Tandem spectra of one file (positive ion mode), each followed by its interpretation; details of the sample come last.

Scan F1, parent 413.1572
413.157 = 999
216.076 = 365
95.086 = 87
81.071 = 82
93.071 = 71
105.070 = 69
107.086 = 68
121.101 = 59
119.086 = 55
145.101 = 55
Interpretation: Likely formula C21H26O7 ([M+Na]+, ion C21H26NaO7+). Estimated probability 0.97. Collision energy 27.5.
Chance of each structure for C21H26O7 [M+Na]+: C=CCc1cc(OC)c(OC(CO)C(O)c2ccc(O)c(OC)c2)c(OC)c1 (in silico) (0.07); CC=Cc1cc(OC)c(OCC(O)c2cc(OC)c(O)c(OC)c2)c(OC)c1 (0.03); other (0.90)
Annotated peaks: 81.071 C6H9+; 93.071 C7H9+; 95.086 C7H11+; 105.070 C8H9+; 107.086 C8H11+; 119.086 C9H11+; 121.101 C9H13+; 145.101 C11H13+; 216.076 C11H13NaO3+•; 413.157 C21H26NaO7+ precursor

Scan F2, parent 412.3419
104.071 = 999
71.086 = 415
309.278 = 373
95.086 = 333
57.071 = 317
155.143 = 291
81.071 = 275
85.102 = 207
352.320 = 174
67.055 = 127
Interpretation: The ion is C24H46NO4+. Likely class: Carboxylic acids and derivatives. Estimated probability 0.99. Collision energy 27.5.
Annotated peaks: 57.071 C4H9+; 67.055 C5H7+; 71.086 C5H11+; 81.071 C6H9+; 85.102 C6H13+; 95.086 C7H11+; 104.071 C4H10NO2+; 155.143 C10H19O+; 309.278 C20H37O2+ loss of C4H9NO2; 352.320 C22H42NO2+ loss of C2H4O2

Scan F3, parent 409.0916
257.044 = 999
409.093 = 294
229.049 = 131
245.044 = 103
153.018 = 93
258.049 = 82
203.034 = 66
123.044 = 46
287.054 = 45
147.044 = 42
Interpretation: Likely formula C22H16O8 ([M+H]+, ion C22H17O8+). Likely class: Flavonoids. Estimated probability 0.97. Collision energy 27.5.
Chance of each structure for C22H17O8 [M]+: Oc1cc(O)c2cc3c4c(c(O)cc3[o+]c2c1)CC(O)C(c1ccc(O)c(O)c1)O4 (0.14); other (0.86)
Annotated peaks: 123.044 C7H7O2+; 147.044 C9H7O2+; 153.018 C7H5O4+; 203.034 C11H7O4+; 229.049 C13H9O4+ loss of C9H8O4; 245.044 C13H9O5+ loss of C9H8O3; 257.044 C14H9O5+ loss of C8H8O3; 287.054 C15H11O6+ loss of C7H6O2; 409.093 C22H17O8+ precursor

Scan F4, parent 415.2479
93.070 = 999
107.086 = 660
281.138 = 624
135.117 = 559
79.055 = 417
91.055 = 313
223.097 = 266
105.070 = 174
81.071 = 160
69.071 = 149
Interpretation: The ion is C25H35O5+. Estimated probability 0.94. Collision energy 27.5.
Annotated peaks: 69.071 C5H9+; 79.055 C6H7+; 81.071 C6H9+; 91.055 C7H7+; 93.070 C7H9+; 105.070 C8H9+; 107.086 C8H11+; 135.117 C10H15+; 223.097 C12H15O4+ loss of C13H20O; 281.138 C15H21O5+ loss of C10H14

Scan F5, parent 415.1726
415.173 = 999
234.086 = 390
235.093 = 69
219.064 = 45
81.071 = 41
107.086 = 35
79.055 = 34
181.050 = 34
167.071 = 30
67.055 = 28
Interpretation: Likely formula C21H28O7 ([M+Na]+, ion C21H28NaO7+). Estimated probability 0.99. Collision energy 27.5.
Chance of each structure for C21H28O7 [M+Na]+: COc1cc(C(O)C(C)Oc2c(OC)cc(CCCO)cc2OC)ccc1O (in silico) (0.13); other (0.87)
Annotated peaks: 67.055 C5H7+; 79.055 C6H7+; 81.071 C6H9+; 107.086 C8H11+; 167.071 C9H11O3+; 181.050 C9H9O4+; 219.064 C10H12NaO4+ loss of C11H16O3; 234.086 C11H15NaO4+•; 415.173 C21H28NaO7+ precursor

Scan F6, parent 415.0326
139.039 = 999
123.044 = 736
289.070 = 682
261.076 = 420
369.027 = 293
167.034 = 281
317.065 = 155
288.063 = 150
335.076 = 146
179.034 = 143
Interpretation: Best ion formula, uncertain: C16H15O11S+. Estimated probability 0.84. Collision energy 27.5.
Annotated peaks: 123.044 C7H7O2+; 139.039 C7H7O3+; 167.034 C8H7O4+; 179.034 C9H7O4+; 261.076 C14H13O5+ loss of C2H2O6S; 288.063 C15H12O6+•; 289.070 C15H13O6+ loss of CH2O5S; 317.065 C16H13O7+ loss of H2O4S; 335.076 C16H15O8+ loss of SO3; 369.027 C15H13O9S+ loss of CH2O2

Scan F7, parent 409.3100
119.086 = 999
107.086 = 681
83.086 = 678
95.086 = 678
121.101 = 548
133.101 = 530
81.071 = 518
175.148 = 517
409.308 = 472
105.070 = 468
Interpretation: The ion is C28H41O2+. Estimated probability 0.99. Collision energy 27.5.
Annotated peaks: 81.071 C6H9+; 83.086 C6H11+; 95.086 C7H11+; 105.070 C8H9+; 107.086 C8H11+; 119.086 C9H11+; 121.101 C9H13+; 133.101 C10H13+; 175.148 C13H19+; 409.308 C28H41O2+ precursor

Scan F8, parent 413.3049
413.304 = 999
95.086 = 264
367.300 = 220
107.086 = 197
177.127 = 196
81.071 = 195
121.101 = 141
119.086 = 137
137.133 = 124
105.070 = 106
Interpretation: Level 3: related to the [M+H]+ ion of Enoxolone, CC1(C(=O)O)CCC2(C)CCC3(C)C(=C2C1)CC(=O)C1C2(C)CCC(O)C(C)(C)C2CCC13C, with -C3H6O (-58.0419 Da). So [M+H]+ of C27H40O3. The link is tentative. Collision energy 27.5.
Annotated peaks: 81.071 C6H9+; 95.086 C7H11+; 105.070 C8H9+; 107.086 C8H11+; 119.086 C9H11+; 121.101 C9H13+; 177.127 C12H17O+; 367.300 C26H39O+ loss of CH2O2; 413.304 C27H41O3+ precursor

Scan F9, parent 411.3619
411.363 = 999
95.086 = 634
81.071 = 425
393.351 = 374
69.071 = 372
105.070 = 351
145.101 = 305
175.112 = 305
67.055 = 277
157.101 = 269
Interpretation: The ion is C29H47O+. Estimated probability 1.00. Collision energy 27.5.
Annotated peaks: 67.055 C5H7+; 69.071 C5H9+; 81.071 C6H9+; 95.086 C7H11+; 105.070 C8H9+; 145.101 C11H13+; 157.101 C12H13+; 175.112 C12H15O+; 393.351 C29H45+ loss of H2O; 411.363 C29H47O+ precursor

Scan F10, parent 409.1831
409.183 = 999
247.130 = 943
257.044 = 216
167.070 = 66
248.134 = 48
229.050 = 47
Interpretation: Likely formula C19H30O8 ([M+Na]+, ion C19H30NaO8+). Estimated probability 0.96. Collision energy 27.5.
Annotated peaks: 167.070 C9H11O3+; 247.130 C13H20NaO3+ loss of C6H10O5; 409.183 C19H30NaO8+ precursor

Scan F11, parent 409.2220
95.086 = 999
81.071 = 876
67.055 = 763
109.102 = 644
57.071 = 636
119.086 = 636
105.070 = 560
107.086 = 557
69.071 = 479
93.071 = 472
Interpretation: Likely formula C22H32O7 ([M+H]+, ion C22H33O7+). Estimated probability 0.98. Collision energy 27.5.
Annotated peaks: 57.071 C4H9+; 67.055 C5H7+; 69.071 C5H9+; 81.071 C6H9+; 93.071 C7H9+; 95.086 C7H11+; 105.070 C8H9+; 107.086 C8H11+; 109.102 C8H13+; 119.086 C9H11+

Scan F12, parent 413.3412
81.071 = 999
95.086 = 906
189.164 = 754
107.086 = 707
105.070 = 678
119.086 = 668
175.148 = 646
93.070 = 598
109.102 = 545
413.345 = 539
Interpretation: Level 3: related to the [M+H]+ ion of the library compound, C=C(C)C1CCC2(COC(C)=O)CCC3(C)C(CCC4C5(C)CCC(=O)C(C)(C)C5CCC43C)C12, with -C4H6O (-70.0419 Da). Likely C28H44O2, observed as [M+H]+. The scaffold is a hypothesis. Collision energy 27.5.
Annotated peaks: 81.071 C6H9+; 93.070 C7H9+; 95.086 C7H11+; 105.070 C8H9+; 107.086 C8H11+; 109.102 C8H13+; 119.086 C9H11+; 175.148 C13H19+; 189.164 C14H21+; 413.345 C28H45O2+ precursor

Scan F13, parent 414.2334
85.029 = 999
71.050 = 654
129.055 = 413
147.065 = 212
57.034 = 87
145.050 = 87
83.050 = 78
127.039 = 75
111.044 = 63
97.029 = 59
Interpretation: Likely formula C17H32O10 ([M+NH4]+, ion C17H36NO10+). Likely class: Fatty Acyls. Estimated probability 0.97. Collision energy 27.5.
Annotated peaks: 57.034 C3H5O+; 71.050 C4H7O+; 83.050 C5H7O+; 85.029 C4H5O2+; 97.029 C5H5O2+; 111.044 C6H7O2+; 127.039 C6H7O3+; 129.055 C6H9O3+; 145.050 C6H9O4+; 147.065 C6H11O4+

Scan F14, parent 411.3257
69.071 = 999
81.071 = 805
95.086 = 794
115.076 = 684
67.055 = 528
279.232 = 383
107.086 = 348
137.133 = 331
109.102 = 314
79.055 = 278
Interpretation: The ion is C28H43O2+. Estimated probability 1.00. Collision energy 27.5.
Chance of each structure for C28H44O3 [M+H-H2O]+: Ergosterol peroxide, CC(C)C(C)C=CC(C)C1CCC2C1(C)CCC1C23C=CC2(CC(O)CCC12C)OO3 (0.22); other (0.78)
Annotated peaks: 67.055 C5H7+; 69.071 C5H9+; 79.055 C6H7+; 81.071 C6H9+; 95.086 C7H11+; 107.086 C8H11+; 109.102 C8H13+; 115.076 C6H11O2+; 137.133 C10H17+; 279.232 C18H31O2+ loss of C10H12

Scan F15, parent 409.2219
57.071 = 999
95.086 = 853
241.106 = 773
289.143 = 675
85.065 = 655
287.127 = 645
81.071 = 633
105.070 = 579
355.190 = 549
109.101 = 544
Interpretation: Likely formula C22H32O7 ([M+H]+, ion C22H33O7+). Estimated probability 0.97. Collision energy 27.5.
Annotated peaks: 57.071 C4H9+; 81.071 C6H9+; 85.065 C5H9O+; 95.086 C7H11+; 105.070 C8H9+; 109.101 C8H13+; 241.106 C12H17O5+ loss of C10H16O2; 289.143 C17H21O4+ loss of C5H12O3; 355.190 C22H27O4+ loss of 3 H2O

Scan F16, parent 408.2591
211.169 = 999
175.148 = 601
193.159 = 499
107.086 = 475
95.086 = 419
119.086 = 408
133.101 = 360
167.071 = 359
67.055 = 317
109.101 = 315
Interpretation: Likely formula C19H34O8 ([M+NH4]+, ion C19H38NO8+). Estimated probability 0.95. Collision energy 27.5.
Annotated peaks: 67.055 C5H7+; 95.086 C7H11+; 107.086 C8H11+; 109.101 C8H13+; 119.086 C9H11+; 133.101 C10H13+; 167.071 C9H11O3+; 175.148 C13H19+; 193.159 C13H21O+; 211.169 C13H23O2+ loss of C6H15NO6

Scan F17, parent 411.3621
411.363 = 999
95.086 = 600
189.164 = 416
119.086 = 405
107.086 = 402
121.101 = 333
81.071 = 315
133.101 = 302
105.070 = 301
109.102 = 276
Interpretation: The ion is C29H47O+. Likely class: Prenol lipids. Estimated probability 1.00. Collision energy 27.5.
Annotated peaks: 81.071 C6H9+; 95.086 C7H11+; 105.070 C8H9+; 107.086 C8H11+; 109.102 C8H13+; 119.086 C9H11+; 121.101 C9H13+; 133.101 C10H13+; 189.164 C14H21+; 411.363 C29H47O+ precursor

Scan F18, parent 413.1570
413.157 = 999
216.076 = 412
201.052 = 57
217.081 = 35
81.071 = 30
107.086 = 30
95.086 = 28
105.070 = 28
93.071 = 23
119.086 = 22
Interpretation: Likely formula C21H26O7 ([M+Na]+, ion C21H26NaO7+). Estimated probability 0.99. Collision energy 27.5.
Chance of each structure for C21H26O7 [M+Na]+: C=CCc1cc(OC)c(OC(CO)C(O)c2ccc(O)c(OC)c2)c(OC)c1 (in silico) (0.07); CC=Cc1cc(OC)c(OCC(O)c2cc(OC)c(O)c(OC)c2)c(OC)c1 (0.03); other (0.90)
Annotated peaks: 81.071 C6H9+; 93.071 C7H9+; 95.086 C7H11+; 105.070 C8H9+; 107.086 C8H11+; 119.086 C9H11+; 201.052 C10H10NaO3+; 216.076 C11H13NaO3+•; 413.157 C21H26NaO7+ precursor

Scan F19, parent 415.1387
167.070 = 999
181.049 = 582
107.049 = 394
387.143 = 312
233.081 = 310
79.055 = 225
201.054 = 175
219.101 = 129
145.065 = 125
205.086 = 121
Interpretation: The ion is C22H23O8+. Estimated probability 0.99. Collision energy 27.5.
Chance of each structure: COc1cc(C=C(C=O)C(C=O)=Cc2cc(OC)c(O)c(OC)c2)cc(OC)c1O as [M+H]+ (0.19); C=C(C(=O)c1cc(OC)c(O)c(OC)c1)C(CO)C(=O)c1cc(OC)c(O)c(OC)c1 as [M+H-H2O]+ (0.07); COc1cc(C2OC(=O)C3C(c4cc(OC)c(O)c(OC)c4)OCC23)cc(OC)c1O as [M+H-H2O]+ (in silico) (0.04); other (0.70)
Annotated peaks: 79.055 C6H7+; 107.049 C7H7O+; 145.065 C10H9O+; 167.070 C9H11O3+; 181.049 C9H9O4+; 201.054 C12H9O3+; 205.086 C12H13O3+; 219.101 C13H15O3+ loss of C9H8O5; 233.081 C13H13O4+ loss of C9H10O4; 387.143 C21H23O7+ loss of CO

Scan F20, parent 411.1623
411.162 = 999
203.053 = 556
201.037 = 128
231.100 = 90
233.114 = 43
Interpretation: Likely formula C18H28O9 ([M+Na]+, ion C18H28NaO9+). Estimated probability 0.99. Collision energy 27.5.
Annotated peaks: 201.037 C6H10NaO6+; 203.053 C6H12NaO6+; 231.100 C12H16NaO3+ loss of C6H12O6; 233.114 C12H18NaO3+ loss of C6H10O6; 411.162 C18H28NaO9+ precursor

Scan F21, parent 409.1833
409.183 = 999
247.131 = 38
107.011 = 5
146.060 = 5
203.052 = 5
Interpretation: The ion is C19H30NaO8+. Estimated probability 0.98. Collision energy 27.5.
Chance of each structure for C19H30O8 [M+Na]+: CC(=O)C=C(O)C1=C(C)CC(OC2OC(CO)C(O)C(O)C2O)CC1(C)C (0.07); CC1=C(O)C(=O)CC(C)(C)C1C=CC(C)OC1OC(CO)C(O)C(O)C1O (0.04); other (0.89)
Annotated peaks: 107.011 C4H4NaO2+; 203.052 C6H12NaO6+; 247.131 C13H20NaO3+ loss of C6H10O5; 409.183 C19H30NaO8+ precursor

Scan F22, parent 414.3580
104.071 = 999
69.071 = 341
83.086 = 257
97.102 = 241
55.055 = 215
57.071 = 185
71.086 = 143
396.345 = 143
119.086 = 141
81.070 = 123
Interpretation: The ion is C24H48NO4+. Estimated probability 0.99. Collision energy 27.5.
Annotated peaks: 55.055 C4H7+; 57.071 C4H9+; 69.071 C5H9+; 71.086 C5H11+; 81.070 C6H9+; 83.086 C6H11+; 97.102 C7H13+; 104.071 C4H10NO2+; 119.086 C9H11+

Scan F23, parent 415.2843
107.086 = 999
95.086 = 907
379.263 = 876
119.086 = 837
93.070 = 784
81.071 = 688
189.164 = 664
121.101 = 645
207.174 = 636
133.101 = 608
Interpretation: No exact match. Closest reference: Asiatic Acid, CC1CCC2(C(=O)O)CCC3(C)C(=CCC4C5(C)CC(O)C(O)C(C)(CO)C5CCC43C)C2C1C ([M+H-H2O]+ 471.3469), shifted by -56.0626 (-C4H8). Ion formula C26H39O4+. The link is tentative. Collision energy 27.5.
Annotated peaks: 81.071 C6H9+; 93.070 C7H9+; 95.086 C7H11+; 107.086 C8H11+; 119.086 C9H11+; 121.101 C9H13+; 133.101 C10H13+; 189.164 C14H21+; 379.263 C26H35O2+ loss of 2 H2O

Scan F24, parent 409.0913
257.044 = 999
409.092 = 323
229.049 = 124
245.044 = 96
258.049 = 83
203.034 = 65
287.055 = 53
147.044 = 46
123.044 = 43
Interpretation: Likely formula C22H16O8 ([M+H]+, ion C22H17O8+). Likely class: Flavonoids. Estimated probability 0.98. Collision energy 27.5.
Chance of each structure for C22H17O8 [M]+: Oc1cc(O)c2cc3c4c(c(O)cc3[o+]c2c1)CC(O)C(c1ccc(O)c(O)c1)O4 (0.14); other (0.86)
Annotated peaks: 123.044 C7H7O2+; 147.044 C9H7O2+; 203.034 C11H7O4+; 229.049 C13H9O4+ loss of C9H8O4; 245.044 C13H9O5+ loss of C9H8O3; 257.044 C14H9O5+ loss of C8H8O3; 287.055 C15H11O6+ loss of C7H6O2; 409.092 C22H17O8+ precursor

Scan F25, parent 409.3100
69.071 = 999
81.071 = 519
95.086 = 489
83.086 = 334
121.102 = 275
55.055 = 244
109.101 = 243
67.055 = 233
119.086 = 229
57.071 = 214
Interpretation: The ion is C28H41O2+. Estimated probability 1.00. Collision energy 27.5.
Annotated peaks: 55.055 C4H7+; 57.071 C4H9+; 67.055 C5H7+; 69.071 C5H9+; 81.071 C6H9+; 83.086 C6H11+; 95.086 C7H11+; 109.101 C8H13+; 119.086 C9H11+; 121.102 C9H13+

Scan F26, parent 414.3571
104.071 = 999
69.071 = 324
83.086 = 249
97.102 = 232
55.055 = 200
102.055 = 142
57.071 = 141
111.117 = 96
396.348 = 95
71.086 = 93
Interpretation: The ion is C24H48NO4+. Likely class: Carboxylic acids and derivatives. Estimated probability 1.00. Collision energy 27.5.
Annotated peaks: 55.055 C4H7+; 57.071 C4H9+; 69.071 C5H9+; 71.086 C5H11+; 83.086 C6H11+; 97.102 C7H13+; 102.055 C4H8NO2+; 104.071 C4H10NO2+; 111.117 C8H15+; 396.348 C24H46NO3+ loss of H2O

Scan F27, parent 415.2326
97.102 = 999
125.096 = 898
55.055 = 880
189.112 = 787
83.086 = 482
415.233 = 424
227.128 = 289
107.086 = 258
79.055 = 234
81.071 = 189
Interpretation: The ion is C21H35O8+. Estimated probability 0.94. Collision energy 27.5.
Annotated peaks: 55.055 C4H7+; 79.055 C6H7+; 81.071 C6H9+; 83.086 C6H11+; 97.102 C7H13+; 107.086 C8H11+; 125.096 C8H13O+; 189.112 C9H17O4+; 227.128 C12H19O4+ loss of C9H16O4; 415.233 C21H35O8+ precursor

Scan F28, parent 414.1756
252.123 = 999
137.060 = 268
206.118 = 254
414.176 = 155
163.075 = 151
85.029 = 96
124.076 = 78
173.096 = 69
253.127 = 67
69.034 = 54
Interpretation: Likely formula C19H27NO9 ([M+H]+, ion C19H28NO9+). Estimated probability 0.94. Collision energy 27.5.
Annotated peaks: 69.034 C4H5O+; 85.029 C4H5O2+; 124.076 C7H10NO+; 137.060 C8H9O2+; 163.075 C10H11O2+; 173.096 C12H13O+; 206.118 C12H16NO2+; 252.123 C13H18NO4+ loss of C6H10O5; 414.176 C19H28NO9+ precursor

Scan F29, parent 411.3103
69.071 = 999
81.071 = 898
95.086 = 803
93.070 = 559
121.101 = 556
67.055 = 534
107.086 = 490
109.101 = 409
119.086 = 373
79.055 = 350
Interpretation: The ion is C24H43O5+. Estimated probability 0.93. Collision energy 27.5.
Annotated peaks: 67.055 C5H7+; 69.071 C5H9+; 79.055 C6H7+; 81.071 C6H9+; 93.070 C7H9+; 95.086 C7H11+; 107.086 C8H11+; 109.101 C8H13+; 119.086 C9H11+; 121.101 C9H13+

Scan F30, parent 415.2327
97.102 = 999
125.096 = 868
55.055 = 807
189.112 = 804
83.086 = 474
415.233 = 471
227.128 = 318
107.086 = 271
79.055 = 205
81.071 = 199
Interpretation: The ion is C21H35O8+. Estimated probability 0.94. Collision energy 27.5.
Annotated peaks: 55.055 C4H7+; 79.055 C6H7+; 81.071 C6H9+; 83.086 C6H11+; 97.102 C7H13+; 107.086 C8H11+; 125.096 C8H13O+; 189.112 C9H17O4+; 227.128 C12H19O4+ loss of C9H16O4; 415.233 C21H35O8+ precursor

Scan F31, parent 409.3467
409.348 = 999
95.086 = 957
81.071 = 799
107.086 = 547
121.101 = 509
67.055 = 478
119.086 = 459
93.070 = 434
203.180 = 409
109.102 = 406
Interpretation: The ion is C29H45O+. Estimated probability 1.00. Collision energy 27.5.
Annotated peaks: 67.055 C5H7+; 81.071 C6H9+; 93.070 C7H9+; 95.086 C7H11+; 107.086 C8H11+; 109.102 C8H13+; 119.086 C9H11+; 121.101 C9H13+; 203.180 C15H23+; 409.348 C29H45O+ precursor

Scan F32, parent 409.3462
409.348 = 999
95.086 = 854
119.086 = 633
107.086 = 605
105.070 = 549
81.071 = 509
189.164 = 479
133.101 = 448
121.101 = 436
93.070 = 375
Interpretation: The ion is C29H45O+. Estimated probability 0.99. Collision energy 27.5.
Annotated peaks: 81.071 C6H9+; 93.070 C7H9+; 95.086 C7H11+; 105.070 C8H9+; 107.086 C8H11+; 119.086 C9H11+; 121.101 C9H13+; 133.101 C10H13+; 189.164 C14H21+; 409.348 C29H45O+ precursor

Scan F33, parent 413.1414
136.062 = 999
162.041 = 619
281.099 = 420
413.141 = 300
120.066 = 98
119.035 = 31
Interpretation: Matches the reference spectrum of N6-Threonylcarbamoyladenosine. Formula C15H20N6O8, ion [M+H]+, structure CC(O)C(NC(=O)Nc1ncnc2c1ncn2C1OC(CO)C(O)C1O)C(=O)O. Class: Purine nucleosides. Collision energy 27.5.
Annotated peaks: 119.035 C5H3N4+; 120.066 C4H10NO3+ from *NC(C(=O)O)C(C)O; 136.062 C5H6N5+ protonated adenine; 162.041 C6H4N5O+; 281.099 C10H13N6O4+ from *n1cnc2c(NC(=O)NC(C(=O)O)C(C)O)ncnc21; 413.141 C15H21N6O8+ precursor

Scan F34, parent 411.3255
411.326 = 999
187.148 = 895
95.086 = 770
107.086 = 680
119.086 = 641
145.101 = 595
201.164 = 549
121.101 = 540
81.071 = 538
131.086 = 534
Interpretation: The ion is C28H43O2+. Estimated probability 1.00. Collision energy 27.5.
Chance of each structure for C28H44O3 [M+H-H2O]+: Ergosterol peroxide, CC(C)C(C)C=CC(C)C1CCC2C1(C)CCC1C23C=CC2(CC(O)CCC12C)OO3 (0.22); other (0.78)
Annotated peaks: 81.071 C6H9+; 95.086 C7H11+; 107.086 C8H11+; 119.086 C9H11+; 121.101 C9H13+; 131.086 C10H11+; 145.101 C11H13+; 187.148 C14H19+; 201.164 C15H21+; 411.326 C28H43O2+ precursor

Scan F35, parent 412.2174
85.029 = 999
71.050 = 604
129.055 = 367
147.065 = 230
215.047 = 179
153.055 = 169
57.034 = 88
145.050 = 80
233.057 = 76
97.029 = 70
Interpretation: Likely formula C17H30O10 ([M+NH4]+, ion C17H34NO10+). Estimated probability 0.97. Collision energy 27.5.
Chance of each structure for C17H30O10 [M+NH4]+: C=C(C)CCOC1OC(COC2OC(C)C(O)C(O)C2O)C(O)C(O)C1O (in silico) (0.11); C=CC(C)(C)OC1OC(COC2OC(C)C(O)C(O)C2O)C(O)C(O)C1O (0.06); C=C(C)CCOC1OC(CO)C(O)C(O)C1OC1OC(C)C(O)C(O)C1O (in silico) (0.04); other (0.79)
Annotated peaks: 57.034 C3H5O+; 71.050 C4H7O+; 85.029 C4H5O2+; 97.029 C5H5O2+; 129.055 C6H9O3+; 145.050 C6H9O4+; 147.065 C6H11O4+; 153.055 C8H9O3+

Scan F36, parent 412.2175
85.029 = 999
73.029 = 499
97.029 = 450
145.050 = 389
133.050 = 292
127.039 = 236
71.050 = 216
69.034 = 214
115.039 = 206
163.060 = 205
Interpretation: 3-Hexenylvicianoside, CCC=CCCOC1OC(COC2OCC(O)C(O)C2O)C(O)C(O)C1O or a close isomer (C17H30O10, [M+NH4]+). Likely class: Fatty Acyls. Estimated probability 0.95. Collision energy 27.5.
Chance of each structure for C17H30O10 [M+NH4]+: 3-Hexenylvicianoside, CCC=CCCOC1OC(COC2OCC(O)C(O)C2O)C(O)C(O)C1O (0.20); other (0.80)
Annotated peaks: 69.034 C4H5O+; 71.050 C4H7O+; 73.029 C3H5O2+; 85.029 C4H5O2+; 97.029 C5H5O2+; 115.039 C5H7O3+; 127.039 C6H7O3+; 133.050 C5H9O4+; 145.050 C6H9O4+; 163.060 C6H11O5+

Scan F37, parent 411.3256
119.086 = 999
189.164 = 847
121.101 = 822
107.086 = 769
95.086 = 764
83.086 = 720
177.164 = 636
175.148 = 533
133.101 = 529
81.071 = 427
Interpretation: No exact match. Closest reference: Ursolic acid, CC1CCC2(C(=O)O)CCC3(C)C(=CCC4C5(C)CCC(O)C(C)(C)C5CCC43C)C2C1C ([M+H-H2O]+ 439.3571), shifted by -28.0313 (-C2H4). That gives C28H43O2+. Collision energy 27.5.
Annotated peaks: 81.071 C6H9+; 83.086 C6H11+; 95.086 C7H11+; 107.086 C8H11+; 119.086 C9H11+; 121.101 C9H13+; 133.101 C10H13+; 175.148 C13H19+; 177.164 C13H21+; 189.164 C14H21+

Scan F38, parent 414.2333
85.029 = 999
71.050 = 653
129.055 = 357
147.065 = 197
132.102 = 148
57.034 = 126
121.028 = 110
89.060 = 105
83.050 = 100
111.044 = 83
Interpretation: Likely formula C17H32O10 ([M+NH4]+, ion C17H36NO10+). Likely class: Fatty Acyls. Estimated probability 0.95. Collision energy 27.5.
Annotated peaks: 57.034 C3H5O+; 71.050 C4H7O+; 83.050 C5H7O+; 85.029 C4H5O2+; 89.060 C4H9O2+; 111.044 C6H7O2+; 121.028 C7H5O2+; 129.055 C6H9O3+; 147.065 C6H11O4+

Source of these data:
Study organism: Callistemon rigidus
Instrument: Q Exactive
Data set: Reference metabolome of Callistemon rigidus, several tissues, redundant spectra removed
